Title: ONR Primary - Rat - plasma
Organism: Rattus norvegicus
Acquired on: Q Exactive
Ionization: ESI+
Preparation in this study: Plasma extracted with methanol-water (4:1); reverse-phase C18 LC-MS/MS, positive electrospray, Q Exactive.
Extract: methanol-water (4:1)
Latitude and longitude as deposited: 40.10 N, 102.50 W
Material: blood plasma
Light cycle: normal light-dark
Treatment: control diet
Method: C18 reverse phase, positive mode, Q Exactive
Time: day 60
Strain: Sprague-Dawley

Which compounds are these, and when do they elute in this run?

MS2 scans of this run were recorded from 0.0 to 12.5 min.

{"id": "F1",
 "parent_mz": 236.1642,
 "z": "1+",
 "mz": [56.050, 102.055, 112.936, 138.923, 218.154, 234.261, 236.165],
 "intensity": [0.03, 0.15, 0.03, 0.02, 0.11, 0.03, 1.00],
 "assignment": ["C3H6N+", "C4H8NO2+", "", "", "C14H20NO+", "", "C14H22NO2+ (precursor)"]}
Result: The ion is C14H22NO2+. Retention time: 169 s.
Chance of each structure for C14H21NO2 [M+H]+: 0.16 N,O-Didesmethyltramadol, CNCC1CCCCC1(O)c1cccc(O)c1; 0.84 none of these

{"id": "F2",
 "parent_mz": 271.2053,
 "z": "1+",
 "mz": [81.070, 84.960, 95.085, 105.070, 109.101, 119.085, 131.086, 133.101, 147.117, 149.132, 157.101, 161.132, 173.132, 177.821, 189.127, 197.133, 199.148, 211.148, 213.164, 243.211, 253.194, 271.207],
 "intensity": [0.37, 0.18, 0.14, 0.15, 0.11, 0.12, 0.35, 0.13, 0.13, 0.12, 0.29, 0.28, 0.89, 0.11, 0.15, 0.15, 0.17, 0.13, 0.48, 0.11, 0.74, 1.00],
 "assignment": ["C6H9+", "", "C7H11+", "C8H9+", "C8H13+", "C9H11+", "C10H11+", "C10H13+", "C11H15+", "C11H17+", "C12H13+", "C12H17+", "C13H17+", "", "C13H17O+", "C15H17+", "C15H19+", "C16H19+", "C16H21+", "C18H27+", "C19H25+", "C19H27O+ (precursor)"]}
Result: The ion is C19H27O+. Retention time: 278 s.

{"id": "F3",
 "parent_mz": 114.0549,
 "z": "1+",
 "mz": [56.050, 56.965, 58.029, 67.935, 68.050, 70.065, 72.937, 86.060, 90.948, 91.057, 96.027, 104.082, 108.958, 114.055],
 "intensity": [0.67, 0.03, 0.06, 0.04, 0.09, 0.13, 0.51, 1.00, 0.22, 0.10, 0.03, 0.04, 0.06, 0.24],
 "assignment": ["C3H6N+", "", "C2H4NO+", "", "C4H6N+", "C4H8N+", "", "C4H8NO+", "", "", "", "", "", "C5H8NO2+ (precursor)"]}
Result: The ion is C5H8NO2+. Retention time: 27 s.

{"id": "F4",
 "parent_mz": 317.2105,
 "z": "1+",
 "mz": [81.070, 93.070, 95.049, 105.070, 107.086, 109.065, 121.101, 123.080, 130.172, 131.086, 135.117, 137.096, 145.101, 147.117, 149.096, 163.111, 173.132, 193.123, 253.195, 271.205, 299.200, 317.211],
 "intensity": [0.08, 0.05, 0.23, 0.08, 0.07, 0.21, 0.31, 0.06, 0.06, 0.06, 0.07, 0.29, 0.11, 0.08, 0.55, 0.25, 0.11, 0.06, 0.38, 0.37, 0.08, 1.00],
 "assignment": ["C6H9+", "C7H9+", "C6H7O+", "C8H9+", "C8H11+", "C7H9O+", "C9H13+", "C8H11O+", "", "C10H11+", "C10H15+", "C9H13O+", "C11H13+", "C11H15+", "C10H13O+", "C11H15O+", "C13H17+", "C12H17O2+", "C19H25+", "", "C20H27O2+", "C20H29O3+ (precursor)"]}
Result: Likely formula C20H28O3 ([M+H]+, ion C20H29O3+). Retention time: 342 s.
Chance of each structure for C20H28O3 [M+H]+: 0.26 C=CC1(C)CC2CCC3C(C)(C(=O)O)CCCC3(C)C2=CC1=O; 0.10 CC1=CC23CCC4C(C)(C(=O)O)CCCC4(C)C2CC1C(=O)C3; 0.04 C=C1C(=O)C23CCC1CC2C1(C)CCCC(C)(C(=O)O)C1CC3; 0.04 Spongia-13(16),14-dien-19-oic acid, CC1(C(=O)O)CCCC2(C)C1CCC1(C)c3cocc3CCC12; 0.03 C=C1C(=O)C23CCC4C(C)(C(=O)O)CCCC4(C)C2CCC1C3; 0.53 none of these

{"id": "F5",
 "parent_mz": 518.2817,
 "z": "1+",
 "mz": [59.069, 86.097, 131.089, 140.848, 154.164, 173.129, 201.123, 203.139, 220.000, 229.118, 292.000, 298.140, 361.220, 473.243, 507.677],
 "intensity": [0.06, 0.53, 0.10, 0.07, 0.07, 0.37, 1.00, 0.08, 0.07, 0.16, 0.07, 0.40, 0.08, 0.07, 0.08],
 "assignment": ["", "C5H12N+", "", "", "", "C8H17N2O2+", "C9H17N2O3+", "C9H19N2O3+", "", "C10H17N2O4+", "", "C13H20N3O5+", "", "", ""]}
Result: Likely formula C22H39N5O9 ([M+H]+, ion C22H40N5O9+). Retention time: 163 s.

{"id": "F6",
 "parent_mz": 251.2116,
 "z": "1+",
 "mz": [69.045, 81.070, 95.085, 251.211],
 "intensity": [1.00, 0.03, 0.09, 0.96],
 "assignment": ["C3H5N2+", "", "C7H11+", "C15H27N2O+ (precursor)"]}
Result: Likely formula C15H26N2O ([M+H]+, ion C15H27N2O+). Retention time: 266 s.
Chance of each structure for C15H26N2O [M+H]+: 0.46 2-imidazol-1-ylcyclododecan-1-ol, OC1CCCCCCCCCCC1n1ccnc1; 0.10 2-pyrazol-1-ylcyclododecan-1-ol, OC1CCCCCCCCCCC1n1cccn1; 0.03 1-imidazol-1-yldodecan-1-one, CCCCCCCCCCCC(=O)n1ccnc1; 0.41 none of these

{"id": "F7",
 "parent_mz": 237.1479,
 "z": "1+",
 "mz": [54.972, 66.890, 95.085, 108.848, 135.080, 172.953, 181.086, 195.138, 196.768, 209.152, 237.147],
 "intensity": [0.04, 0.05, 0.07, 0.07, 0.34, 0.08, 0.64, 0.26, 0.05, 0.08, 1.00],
 "assignment": ["", "", "C7H11+", "", "C9H11O+", "", "C10H13O3+", "C12H19O2+", "", "", "C14H21O3+ (precursor)"]}
Result: The ion is C14H21O3+. Retention time: 280 s.

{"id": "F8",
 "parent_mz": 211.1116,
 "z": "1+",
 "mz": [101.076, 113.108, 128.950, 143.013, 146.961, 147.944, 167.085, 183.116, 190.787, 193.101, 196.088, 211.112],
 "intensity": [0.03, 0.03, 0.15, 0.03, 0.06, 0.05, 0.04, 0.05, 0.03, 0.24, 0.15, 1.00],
 "assignment": ["", "", "", "", "", "", "C13H11+", "C14H15+", "", "C15H13+", "C14H12O+•", "C15H15O+ (precursor)"]}
Result: The ion is C15H15O+. Retention time: 241 s.

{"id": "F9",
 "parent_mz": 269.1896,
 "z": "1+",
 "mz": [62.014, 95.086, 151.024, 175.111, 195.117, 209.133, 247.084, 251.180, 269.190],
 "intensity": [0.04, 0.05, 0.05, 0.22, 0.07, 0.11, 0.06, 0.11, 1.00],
 "assignment": ["", "C7H11+", "", "C12H15O+", "C15H15+", "C16H17+", "", "C19H23+", "C19H25O+ (precursor)"]}
Result: The ion is C19H25O+. Retention time: 238 s.

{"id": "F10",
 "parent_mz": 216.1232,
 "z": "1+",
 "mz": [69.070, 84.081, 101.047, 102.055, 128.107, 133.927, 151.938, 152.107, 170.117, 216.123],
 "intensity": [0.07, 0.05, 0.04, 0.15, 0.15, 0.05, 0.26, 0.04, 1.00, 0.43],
 "assignment": ["C5H9+", "C5H10N+", "", "C4H8NO2+", "C7H14NO+", "", "", "C9H14NO+", "C9H16NO2+", "C10H18NO4+ (precursor)"]}
Result: Ion formula probably C10H18NO4+. Class: Carboxylic acids and derivatives. Retention time: 187 s.

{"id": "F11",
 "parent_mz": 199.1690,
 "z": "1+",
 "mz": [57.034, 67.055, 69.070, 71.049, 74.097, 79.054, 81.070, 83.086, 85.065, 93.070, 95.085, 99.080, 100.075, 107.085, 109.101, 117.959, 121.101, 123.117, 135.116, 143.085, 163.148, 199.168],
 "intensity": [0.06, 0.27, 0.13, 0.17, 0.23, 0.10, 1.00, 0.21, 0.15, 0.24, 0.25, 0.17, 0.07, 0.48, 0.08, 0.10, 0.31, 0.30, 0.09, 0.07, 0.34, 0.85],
 "assignment": ["C3H5O+", "C5H7+", "C5H9+", "C4H7O+", "", "C6H7+", "C6H9+", "C6H11+", "C5H9O+", "C7H9+", "C7H11+", "C6H11O+", "", "C8H11+", "C8H13+", "", "C9H13+", "C9H15+", "C10H15+", "", "C12H19+", "C12H23O2+ (precursor)"]}
Result: The ion is C12H23O2+. Retention time: 294 s.

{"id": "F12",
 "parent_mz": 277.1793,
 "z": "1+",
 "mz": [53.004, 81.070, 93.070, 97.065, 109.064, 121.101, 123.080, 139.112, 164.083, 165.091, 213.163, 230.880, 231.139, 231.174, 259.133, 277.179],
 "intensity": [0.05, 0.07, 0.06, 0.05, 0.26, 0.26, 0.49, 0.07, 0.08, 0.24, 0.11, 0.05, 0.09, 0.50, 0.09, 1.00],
 "assignment": ["", "C6H9+", "C7H9+", "C6H9O+", "C7H9O+", "C9H13+", "C8H11O+", "C9H15O+", "C10H12O2+•", "C10H13O2+", "C16H21+", "", "", "C16H23O+", "", "C17H25O3+ (precursor)"]}
Result: The ion is C17H25O3+. Retention time: 273 s.

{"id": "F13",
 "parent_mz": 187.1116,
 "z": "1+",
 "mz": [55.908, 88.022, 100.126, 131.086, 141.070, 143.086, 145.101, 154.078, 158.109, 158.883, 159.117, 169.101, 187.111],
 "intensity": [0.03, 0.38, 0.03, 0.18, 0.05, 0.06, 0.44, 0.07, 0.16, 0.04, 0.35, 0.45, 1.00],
 "assignment": ["", "", "", "C10H11+", "C11H9+", "C11H11+", "C11H13+", "C12H10+•", "C12H14+•", "", "C12H15+", "C13H13+", "C13H15O+ (precursor)"]}
Result: The ion is C13H15O+. Retention time: 268 s.

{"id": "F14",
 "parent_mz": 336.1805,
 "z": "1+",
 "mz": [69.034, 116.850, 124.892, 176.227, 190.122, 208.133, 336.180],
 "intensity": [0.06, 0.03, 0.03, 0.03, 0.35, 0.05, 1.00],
 "assignment": ["C4H5O+", "", "", "", "C12H16NO+", "C12H18NO2+", "C18H26NO5+ (precursor)"]}
Result: The ion is C18H26NO5+. Retention time: 162 s.

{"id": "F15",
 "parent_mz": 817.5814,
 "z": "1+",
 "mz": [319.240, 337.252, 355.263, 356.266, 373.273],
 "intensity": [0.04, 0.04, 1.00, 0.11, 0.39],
 "assignment": ["", "C24H33O+", "C24H35O2+", "", "C24H37O3+"]}
Result: The ion is C48H81O10+. Class: Steroids and steroid derivatives. Retention time: 298 s.
Chance of each structure for C24H40O5 [2M+H]+: 0.30 cholic acid, CC(CCC(=O)O)C1CCC2C3C(O)CC4CC(O)CCC4(C)C3CC(O)C12C; 0.70 none of these

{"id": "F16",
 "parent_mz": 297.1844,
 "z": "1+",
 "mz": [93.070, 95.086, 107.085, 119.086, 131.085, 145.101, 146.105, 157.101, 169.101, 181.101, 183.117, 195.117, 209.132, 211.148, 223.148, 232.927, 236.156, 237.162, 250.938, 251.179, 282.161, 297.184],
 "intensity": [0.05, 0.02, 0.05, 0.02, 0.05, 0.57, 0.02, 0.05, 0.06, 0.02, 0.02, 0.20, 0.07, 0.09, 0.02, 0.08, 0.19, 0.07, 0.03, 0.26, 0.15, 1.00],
 "assignment": ["C7H9+", "", "C8H11+", "", "C10H11+", "C11H13+", "", "C12H13+", "C13H13+", "", "", "C15H15+", "C16H17+", "C16H19+", "", "", "C18H20+•", "", "", "C19H23+", "C19H22O2+•", "C20H25O2+ (precursor)"]}
Result: The ion is C20H25O2+. Class: Prenol lipids. Retention time: 273 s.

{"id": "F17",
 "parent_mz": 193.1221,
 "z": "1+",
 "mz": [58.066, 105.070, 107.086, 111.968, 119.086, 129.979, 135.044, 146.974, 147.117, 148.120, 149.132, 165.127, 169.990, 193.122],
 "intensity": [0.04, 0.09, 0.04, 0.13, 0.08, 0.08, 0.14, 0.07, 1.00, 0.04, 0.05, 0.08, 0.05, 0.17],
 "assignment": ["", "C8H9+", "C8H11+", "", "C9H11+", "", "C8H7O2+", "", "C11H15+", "", "C11H17+", "C11H17O+", "", "C12H17O2+ (precursor)"]}
Result: The ion is C12H17O2+. Retention time: 332 s.

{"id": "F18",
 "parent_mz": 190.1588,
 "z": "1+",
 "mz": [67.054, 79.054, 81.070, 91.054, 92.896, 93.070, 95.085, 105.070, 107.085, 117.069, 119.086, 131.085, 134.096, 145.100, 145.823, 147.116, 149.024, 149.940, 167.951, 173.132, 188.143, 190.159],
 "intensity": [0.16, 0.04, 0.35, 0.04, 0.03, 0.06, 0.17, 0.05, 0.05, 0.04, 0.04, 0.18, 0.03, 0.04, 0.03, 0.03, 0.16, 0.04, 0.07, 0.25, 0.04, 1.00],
 "assignment": ["C5H7+", "C6H7+", "C6H9+", "C7H7+", "", "C7H9+", "C7H11+", "C8H9+", "C8H11+", "C9H9+", "C9H11+", "C10H11+", "C9H12N+", "", "", "C11H15+", "", "", "", "C13H17+", "", "C13H20N+ (precursor)"]}
Result: The ion is C13H20N+. Retention time: 258 s.

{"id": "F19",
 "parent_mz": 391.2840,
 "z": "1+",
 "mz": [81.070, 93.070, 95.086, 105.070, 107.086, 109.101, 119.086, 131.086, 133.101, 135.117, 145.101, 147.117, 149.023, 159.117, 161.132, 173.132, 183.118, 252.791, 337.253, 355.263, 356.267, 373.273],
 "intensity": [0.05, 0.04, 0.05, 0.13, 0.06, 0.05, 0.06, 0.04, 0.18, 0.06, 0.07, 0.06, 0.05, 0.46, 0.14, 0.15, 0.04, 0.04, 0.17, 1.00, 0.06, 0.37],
 "assignment": ["C6H9+", "C7H9+", "C7H11+", "C8H9+", "C8H11+", "C8H13+", "C9H11+", "C10H11+", "C10H13+", "C10H15+", "C11H13+", "C11H15+", "C8H5O3+", "C12H15+", "C12H17+", "C13H17+", "", "", "C24H33O+", "C24H35O2+", "", "C24H37O3+"]}
Result: The ion is C24H39O4+. Class: Steroids and steroid derivatives. Retention time: 279 s.

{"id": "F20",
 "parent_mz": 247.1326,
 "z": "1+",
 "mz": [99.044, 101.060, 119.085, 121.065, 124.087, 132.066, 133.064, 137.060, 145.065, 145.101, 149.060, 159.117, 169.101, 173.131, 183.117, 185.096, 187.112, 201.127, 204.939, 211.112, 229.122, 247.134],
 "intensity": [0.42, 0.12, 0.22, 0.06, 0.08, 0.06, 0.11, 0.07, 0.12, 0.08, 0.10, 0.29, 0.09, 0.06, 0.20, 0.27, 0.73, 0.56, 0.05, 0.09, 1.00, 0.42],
 "assignment": ["C5H7O2+", "C5H9O2+", "C9H11+", "C8H9O+", "", "", "C9H9O+", "C8H9O2+", "C10H9O+", "C11H13+", "C9H9O2+", "C12H15+", "C13H13+", "", "C14H15+", "C13H13O+", "C13H15O+", "C14H17O+", "", "C15H15O+", "C15H17O2+", "C15H19O3+ (precursor)"]}
Result: The ion is C15H19O3+. Retention time: 229 s.

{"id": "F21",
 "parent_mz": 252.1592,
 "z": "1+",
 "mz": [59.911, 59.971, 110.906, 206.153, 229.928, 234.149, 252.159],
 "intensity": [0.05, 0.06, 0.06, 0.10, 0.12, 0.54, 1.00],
 "assignment": ["", "", "", "C13H20NO+", "", "C14H20NO2+", "C14H22NO3+ (precursor)"]}
Result: The ion is C14H22NO3+. Retention time: 168 s.
Chance of each structure for C14H21NO3 [M+H]+: 0.13 (2,3-dimethoxyphenyl)-piperidin-4-ylmethanol, COc1cccc(C(O)C2CCNCC2)c1OC; 0.87 none of these

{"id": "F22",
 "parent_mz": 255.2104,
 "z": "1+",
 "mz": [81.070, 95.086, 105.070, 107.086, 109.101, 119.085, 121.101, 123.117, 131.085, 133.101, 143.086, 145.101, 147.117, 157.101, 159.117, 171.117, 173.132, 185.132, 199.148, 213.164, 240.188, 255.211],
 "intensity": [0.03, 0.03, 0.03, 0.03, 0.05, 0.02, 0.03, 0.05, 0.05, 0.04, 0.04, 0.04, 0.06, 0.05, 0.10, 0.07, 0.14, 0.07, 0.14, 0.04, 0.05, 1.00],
 "assignment": ["C6H9+", "C7H11+", "C8H9+", "C8H11+", "C8H13+", "C9H11+", "C9H13+", "C9H15+", "C10H11+", "C10H13+", "C11H11+", "C11H13+", "C11H15+", "C12H13+", "C12H15+", "C13H15+", "C13H17+", "C14H17+", "C15H19+", "C16H21+", "C18H24+•", "C19H27+ (precursor)"]}
Result: The ion is C19H27+. Retention time: 332 s.

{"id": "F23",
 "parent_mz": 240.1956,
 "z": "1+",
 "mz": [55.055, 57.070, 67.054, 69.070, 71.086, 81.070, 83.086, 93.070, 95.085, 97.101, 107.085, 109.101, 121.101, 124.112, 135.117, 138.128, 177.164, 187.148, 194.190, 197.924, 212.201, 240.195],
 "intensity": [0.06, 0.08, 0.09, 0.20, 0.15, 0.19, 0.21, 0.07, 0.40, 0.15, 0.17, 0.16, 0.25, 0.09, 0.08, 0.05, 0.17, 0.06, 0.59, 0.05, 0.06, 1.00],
 "assignment": ["C4H7+", "C4H9+", "C5H7+", "C5H9+", "C5H11+", "C6H9+", "C6H11+", "C7H9+", "C7H11+", "C7H13+", "C8H11+", "C8H13+", "C9H13+", "C8H14N+", "C10H15+", "C9H16N+", "C13H21+", "C14H19+", "C13H24N+", "", "C13H26NO+", "C14H26NO2+ (precursor)"]}
Result: The ion is C14H26NO2+. Retention time: 279 s.
Chance of each structure: 0.11 14-amino-14-oxotetradecanoic acid, NC(=O)CCCCCCCCCCCCC(=O)O as [M+H-H2O]+ (in silico); 0.09 azacyclopentadecane-2,15-dione, O=C1CCCCCCCCCCCCC(=O)N1 as [M+H]+; 0.05 13-cyanotridecanoic acid, N#CCCCCCCCCCCCCC(=O)O as [M+H]+; 0.75 none of these
